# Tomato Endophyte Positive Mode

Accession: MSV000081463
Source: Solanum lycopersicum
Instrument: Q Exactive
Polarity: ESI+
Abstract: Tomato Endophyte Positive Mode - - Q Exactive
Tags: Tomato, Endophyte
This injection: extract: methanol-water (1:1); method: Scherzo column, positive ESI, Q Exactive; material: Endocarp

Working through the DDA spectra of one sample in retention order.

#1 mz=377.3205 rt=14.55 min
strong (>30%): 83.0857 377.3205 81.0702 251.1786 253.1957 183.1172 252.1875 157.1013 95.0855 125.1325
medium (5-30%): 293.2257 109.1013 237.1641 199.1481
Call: Main product ions: 83.0857 C6H11+, 81.0702 C6H9+. Ion formula C28H41+; adduct and structure open.
Chance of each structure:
- CC(C)C(C)C=CC(C)C1CCC2C3=CC=C4C=CCCC4(C)C3=CCC21C as [M+H]+ (0.10)
- 1alpha-hydroxyvitamin D2, C=C1C(=CC=C2CCCC3(C)C2CCC3C(C)C=CC(C)C(C)C)CC(O)CC1O as [M+H-2H2O]+ (0.03)
- other (0.87)

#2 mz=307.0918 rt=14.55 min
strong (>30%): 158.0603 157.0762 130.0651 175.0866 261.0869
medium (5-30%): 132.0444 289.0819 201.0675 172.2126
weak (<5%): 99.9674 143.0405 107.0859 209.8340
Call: Fragments: 158.0603 C10H8NO+, 157.0762 C10H9N2+. Likely formula C14H14N2O6 ([M+H]+, ion C14H15N2O6+).

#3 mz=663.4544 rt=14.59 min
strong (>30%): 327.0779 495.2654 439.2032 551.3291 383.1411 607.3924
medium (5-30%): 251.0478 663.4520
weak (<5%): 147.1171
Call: Not annotated.

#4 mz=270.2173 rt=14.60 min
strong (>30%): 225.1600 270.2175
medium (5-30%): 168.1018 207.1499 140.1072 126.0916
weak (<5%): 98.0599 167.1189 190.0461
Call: Main product ions: 225.1600 C12H21N2O2+, 207.1499 C12H19N2O+, 168.1018 C9H14NO2+. Likely formula C14H27N3O2 ([M+H]+, ion C14H28N3O2+).

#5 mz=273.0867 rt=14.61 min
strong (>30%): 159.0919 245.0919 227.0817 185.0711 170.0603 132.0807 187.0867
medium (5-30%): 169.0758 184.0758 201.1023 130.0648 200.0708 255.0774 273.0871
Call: Fragment formulas: 245.0919 C13H13N2O3+, 227.0817 C13H11N2O2+, 185.0711 C11H9N2O+, 159.0919 C10H11N2+. Ion formula C14H13N2O4+; adduct and structure open. Likely class: Carboxylic acids and derivatives.

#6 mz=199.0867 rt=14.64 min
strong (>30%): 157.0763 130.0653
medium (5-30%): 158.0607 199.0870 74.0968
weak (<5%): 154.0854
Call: Fragment formulas: 158.0607 C10H8NO+, 157.0763 C10H9N2+, 130.0653 C9H8N+. Ion formula C12H11N2O+; adduct and structure open.
Chance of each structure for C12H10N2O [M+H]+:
- Pimprinine, Cc1ncc(-c2c[nH]c3ccccc23)o1 (0.34)
- other (0.66)

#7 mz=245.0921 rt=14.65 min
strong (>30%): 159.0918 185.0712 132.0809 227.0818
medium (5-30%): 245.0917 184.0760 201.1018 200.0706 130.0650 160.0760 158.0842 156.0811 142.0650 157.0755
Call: Assigned ions: 227.0818 C13H11N2O2+, 185.0712 C11H9N2O+, 159.0918 C10H11N2+, 132.0809 C9H10N+. Ion formula C13H13N2O3+; adduct and structure open.

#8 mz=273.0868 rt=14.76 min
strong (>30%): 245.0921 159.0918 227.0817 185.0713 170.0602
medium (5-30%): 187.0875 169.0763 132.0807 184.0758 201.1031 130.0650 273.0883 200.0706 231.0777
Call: Fragments: 245.0921 C13H13N2O3+, 159.0918 C10H11N2+. Ion formula C14H13N2O4+; adduct and structure open. Likely class: Carboxylic acids and derivatives.

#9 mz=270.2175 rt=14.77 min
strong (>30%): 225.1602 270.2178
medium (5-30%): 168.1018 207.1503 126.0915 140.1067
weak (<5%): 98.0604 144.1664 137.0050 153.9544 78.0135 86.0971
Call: Assigned ions: 225.1602 C12H21N2O2+, 207.1503 C12H19N2O+, 168.1018 C9H14NO2+. Likely formula C14H27N3O2 ([M+H]+, ion C14H28N3O2+).

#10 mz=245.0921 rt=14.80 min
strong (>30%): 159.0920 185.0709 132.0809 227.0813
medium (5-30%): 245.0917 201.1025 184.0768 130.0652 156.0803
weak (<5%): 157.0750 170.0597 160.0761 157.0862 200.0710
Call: Fragments: 227.0813 C13H11N2O2+, 185.0709 C11H9N2O+, 159.0920 C10H11N2+, 132.0809 C9H10N+. Ion formula C13H13N2O3+; adduct and structure open.

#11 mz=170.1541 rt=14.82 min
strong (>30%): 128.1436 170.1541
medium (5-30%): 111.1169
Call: Main product ions: 128.1436 C8H18N+, 111.1169 C8H15+. Likely formula C10H19NO ([M+H]+, ion C10H20NO+).

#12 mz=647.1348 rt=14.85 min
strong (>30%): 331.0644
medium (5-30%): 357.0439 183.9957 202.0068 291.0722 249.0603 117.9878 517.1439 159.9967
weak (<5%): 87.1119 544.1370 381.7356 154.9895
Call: Unknown.

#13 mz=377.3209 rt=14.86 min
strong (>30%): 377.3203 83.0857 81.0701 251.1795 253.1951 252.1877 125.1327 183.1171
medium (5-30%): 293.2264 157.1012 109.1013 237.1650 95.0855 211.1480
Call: Ion formula C28H41+; adduct and structure open. Likely class: Steroids and steroid derivatives.
Chance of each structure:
- CC(C)C(C)C=CC(C)C1CCC2C3=CC=C4C=CCCC4(C)C3=CCC21C as [M+H]+ (0.10)
- 1alpha-hydroxyvitamin D2, C=C1C(=CC=C2CCCC3(C)C2CCC3C(C)C=CC(C)C(C)C)CC(O)CC1O as [M+H-2H2O]+ (0.03)
- other (0.87)

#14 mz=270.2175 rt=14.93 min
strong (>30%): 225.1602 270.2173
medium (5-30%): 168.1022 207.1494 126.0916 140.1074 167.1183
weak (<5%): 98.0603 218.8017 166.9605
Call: Peaks explained: 225.1602 C12H21N2O2+, 207.1494 C12H19N2O+, 168.1022 C9H14NO2+. Likely formula C14H27N3O2 ([M+H]+, ion C14H28N3O2+).

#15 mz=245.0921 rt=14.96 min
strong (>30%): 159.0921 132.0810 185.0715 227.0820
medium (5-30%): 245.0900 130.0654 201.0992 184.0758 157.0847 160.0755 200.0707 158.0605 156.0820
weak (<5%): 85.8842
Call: Fragment formulas: 227.0820 C13H11N2O2+, 185.0715 C11H9N2O+, 184.0758 C12H10NO+, 159.0921 C10H11N2+, 132.0810 C9H10N+, 130.0654 C9H8N+. Ion formula C13H13N2O3+; adduct and structure open.

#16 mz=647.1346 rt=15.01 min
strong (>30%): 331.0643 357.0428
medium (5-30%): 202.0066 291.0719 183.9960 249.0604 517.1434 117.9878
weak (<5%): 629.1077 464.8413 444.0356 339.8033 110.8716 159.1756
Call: Not annotated.

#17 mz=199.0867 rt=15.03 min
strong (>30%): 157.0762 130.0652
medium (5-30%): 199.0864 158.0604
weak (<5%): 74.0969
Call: Fragments: 158.0604 C10H8NO+, 157.0762 C10H9N2+, 130.0652 C9H8N+. Ion formula C12H11N2O+; adduct and structure open.
Chance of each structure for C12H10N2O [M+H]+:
- Pimprinine, Cc1ncc(-c2c[nH]c3ccccc23)o1 (0.34)
- other (0.66)

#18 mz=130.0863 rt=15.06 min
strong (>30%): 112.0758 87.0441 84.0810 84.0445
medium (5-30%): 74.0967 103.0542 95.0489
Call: Fragment formulas: 112.0758 C6H10NO+, 87.0441 C4H7O2+. Likely formula C6H11NO2 ([M+H]+, ion C6H12NO2+).

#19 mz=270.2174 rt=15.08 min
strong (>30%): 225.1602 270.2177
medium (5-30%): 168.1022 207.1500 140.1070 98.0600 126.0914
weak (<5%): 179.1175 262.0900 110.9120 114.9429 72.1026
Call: Fragments: 225.1602 C12H21N2O2+, 207.1500 C12H19N2O+, 168.1022 C9H14NO2+, 140.1070 C8H14NO+. Likely formula C14H27N3O2 ([M+H]+, ion C14H28N3O2+).

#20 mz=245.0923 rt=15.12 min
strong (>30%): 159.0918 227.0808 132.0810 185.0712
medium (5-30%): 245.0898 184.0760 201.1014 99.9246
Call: Assigned ions: 227.0808 C13H11N2O2+, 159.0918 C10H11N2+, 132.0810 C9H10N+. Ion formula C13H13N2O3+; adduct and structure open.

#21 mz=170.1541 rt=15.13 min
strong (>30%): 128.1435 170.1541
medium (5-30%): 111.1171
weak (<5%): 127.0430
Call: Fragment formulas: 128.1435 C8H18N+, 111.1171 C8H15+. Likely formula C10H19NO ([M+H]+, ion C10H20NO+).

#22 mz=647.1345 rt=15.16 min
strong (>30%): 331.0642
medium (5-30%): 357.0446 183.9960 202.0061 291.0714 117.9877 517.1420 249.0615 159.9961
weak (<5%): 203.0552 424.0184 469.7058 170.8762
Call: No annotation.

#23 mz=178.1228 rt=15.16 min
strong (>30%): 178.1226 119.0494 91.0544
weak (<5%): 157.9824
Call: Peaks explained: 119.0494 C8H7O+, 91.0544 C7H7+. Ion formula C11H16NO+; adduct and structure open.

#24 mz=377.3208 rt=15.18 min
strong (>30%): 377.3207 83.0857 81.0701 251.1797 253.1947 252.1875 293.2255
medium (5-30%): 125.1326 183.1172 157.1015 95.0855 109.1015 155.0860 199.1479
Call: Fragments: 251.1797 C19H23+, 83.0857 C6H11+, 81.0701 C6H9+. Ion formula C28H41+; adduct and structure open. Likely class: Steroids and steroid derivatives.
Chance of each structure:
- CC(C)C(C)C=CC(C)C1CCC2C3=CC=C4C=CCCC4(C)C3=CCC21C as [M+H]+ (0.10)
- 1alpha-hydroxyvitamin D2, C=C1C(=CC=C2CCCC3(C)C2CCC3C(C)C=CC(C)C(C)C)CC(O)CC1O as [M+H-2H2O]+ (0.03)
- other (0.87)

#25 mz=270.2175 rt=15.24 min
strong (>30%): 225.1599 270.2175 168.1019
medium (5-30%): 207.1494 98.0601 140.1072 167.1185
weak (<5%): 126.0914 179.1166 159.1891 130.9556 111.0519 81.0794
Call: Fragment formulas: 225.1599 C12H21N2O2+, 207.1494 C12H19N2O+, 168.1019 C9H14NO2+, 98.0601 C5H8NO+. Likely formula C14H27N3O2 ([M+H]+, ion C14H28N3O2+).

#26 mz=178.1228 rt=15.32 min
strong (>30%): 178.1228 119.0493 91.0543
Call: Peaks explained: 119.0493 C8H7O+, 91.0543 C7H7+. Ion formula C11H16NO+; adduct and structure open.
Chance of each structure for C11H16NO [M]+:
- trimethyl(phenacyl)azanium, C[N+](C)(C)CC(=O)c1ccccc1 (0.28)
- (2-formylphenyl)methyl-trimethylazanium, C[N+](C)(C)Cc1ccccc1C=O (0.18)
- [(E)-2-(4-hydroxyphenyl)ethenyl]-trimethylazanium, C[N+](C)(C)C=Cc1ccc(O)cc1 (0.13)
- trimethyl-(4-methylbenzoyl)azanium, Cc1ccc(C(=O)[N+](C)(C)C)cc1 (0.05)
- other (0.36)

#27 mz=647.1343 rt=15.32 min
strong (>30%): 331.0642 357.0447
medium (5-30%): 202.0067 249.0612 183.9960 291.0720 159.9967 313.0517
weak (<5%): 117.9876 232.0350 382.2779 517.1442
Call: No confident match or formula.

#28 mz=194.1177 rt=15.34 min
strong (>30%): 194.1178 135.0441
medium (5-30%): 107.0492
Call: Peaks explained: 135.0441 C8H7O2+, 107.0492 C7H7O+. Ion formula C11H16NO2+; adduct and structure open.

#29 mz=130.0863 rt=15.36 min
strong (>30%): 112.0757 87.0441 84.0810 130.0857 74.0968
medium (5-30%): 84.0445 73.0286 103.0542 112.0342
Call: Fragment formulas: 112.0757 C6H10NO+, 87.0441 C4H7O2+, 84.0810 C5H10N+, 74.0968 C4H12N+. Likely formula C6H11NO2 ([M+H]+, ion C6H12NO2+).

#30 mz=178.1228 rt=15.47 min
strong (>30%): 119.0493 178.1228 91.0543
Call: Fragments: 119.0493 C8H7O+, 91.0543 C7H7+. Ion formula C11H16NO+; adduct and structure open.
Chance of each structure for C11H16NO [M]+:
- trimethyl(phenacyl)azanium, C[N+](C)(C)CC(=O)c1ccccc1 (0.28)
- (2-formylphenyl)methyl-trimethylazanium, C[N+](C)(C)Cc1ccccc1C=O (0.18)
- [(E)-2-(4-hydroxyphenyl)ethenyl]-trimethylazanium, C[N+](C)(C)C=Cc1ccc(O)cc1 (0.13)
- trimethyl-(4-methylbenzoyl)azanium, Cc1ccc(C(=O)[N+](C)(C)C)cc1 (0.05)
- other (0.36)

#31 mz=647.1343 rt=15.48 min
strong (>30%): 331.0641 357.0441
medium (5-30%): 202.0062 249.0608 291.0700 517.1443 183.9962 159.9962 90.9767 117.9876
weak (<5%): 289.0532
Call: Unassigned.

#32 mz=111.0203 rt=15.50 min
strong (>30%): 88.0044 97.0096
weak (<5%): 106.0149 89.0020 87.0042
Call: No confident match or formula.

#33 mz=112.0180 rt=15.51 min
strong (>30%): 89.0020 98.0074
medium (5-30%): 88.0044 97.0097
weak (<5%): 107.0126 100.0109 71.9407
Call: No confident match or formula.
